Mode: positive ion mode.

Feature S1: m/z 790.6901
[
95.0854[33] <C7H11+>
97.1010[9] <C7H13+>
107.0855[6] <C8H11+>
109.1011[24] <C8H13+>
121.1012[17] <C9H13+>
123.1168[15] <C9H15+>
135.1170[16] <C10H15+>
137.1326[9] <C10H17+>
149.1326[9] <C11H17+>
155.1432[9] <C10H19O+>
183.1745[10] <C12H23O+>
209.1902[6] <C14H25O+>
237.2216[13] <C16H29O+>
263.2372[17] <C18H31O+>
265.2528[7] <C18H33O+>
491.4096[34] <C31H55O4+>
492.4133[10]
493.4252[100] <C31H57O4+>
494.4289[29]
519.4409[60] <C33H59O4+>
520.4438[18]
545.4567[17] <C35H61O4+>
547.4720[26] <C35H63O4+>
548.4758[9]
573.4880[42] <C37H65O4+>
574.4910[15]
601.5195[25] <C39H69O4+ (loss of C10H23NO2)>
602.5230[10]
]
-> [M+NH4]+ of TG 46:3, C49H88O6 (rule-based lipid annotation). Sum composition; the individual chains are not resolved. Eluted at 26.0 min.

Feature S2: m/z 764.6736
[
463.4219[5]
465.3686[45]
467.3864[100]
491.3855[91]
493.4808[19]
495.4434[5]
519.4427[22]
521.4351[8]
547.4410[22]
549.4525[29] <C34H61O5+>
575.4772[59]
577.4799[31] <C36H65O5+ (loss of C11H25NO)>
603.4945[10]
729.5785[3]
747.6076[18]
]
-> triacylglycerol; TG 44:2; C47H86O6; [M+NH4]+. Eluted at 26.0 min.

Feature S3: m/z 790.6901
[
93.0695[6] <C7H9+>
95.0852[30] <C7H11+>
97.1008[8] <C7H13+>
107.0853[6] <C8H11+>
109.1009[22] <C8H13+>
121.1011[17] <C9H13+>
123.1166[14] <C9H15+>
135.1167[15] <C10H15+>
137.1324[9] <C10H17+>
149.1323[8] <C11H17+>
155.1430[8] <C10H19O+>
163.1480[10] <C12H19+>
183.1740[6] <C12H23O+>
237.2211[5] <C16H29O+>
263.2366[14] <C18H31O+>
265.2523[8] <C18H33O+>
491.4089[57] <C31H55O4+>
493.4245[100] <C31H57O4+>
495.4409[21] <C31H59O4+>
517.4246[38] <C33H57O4+>
519.4400[39] <C33H59O4+>
521.4565[8] <C33H61O4+>
545.4562[32] <C35H61O4+>
547.4715[20] <C35H63O4+>
573.4874[35] <C37H65O4+>
575.5032[36] <C37H67O4+>
601.5192[33] <C39H69O4+ (loss of C10H23NO2)>
603.5336[6] <C39H71O4+ (loss of C10H21NO2)>
]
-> triacylglycerol; TG 46:3; C49H88O6; [M+NH4]+. Only the total of carbons and double bonds is known. Eluted at 26.1 min.

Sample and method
Mass spectrometer: LTQ Velos ETD
Study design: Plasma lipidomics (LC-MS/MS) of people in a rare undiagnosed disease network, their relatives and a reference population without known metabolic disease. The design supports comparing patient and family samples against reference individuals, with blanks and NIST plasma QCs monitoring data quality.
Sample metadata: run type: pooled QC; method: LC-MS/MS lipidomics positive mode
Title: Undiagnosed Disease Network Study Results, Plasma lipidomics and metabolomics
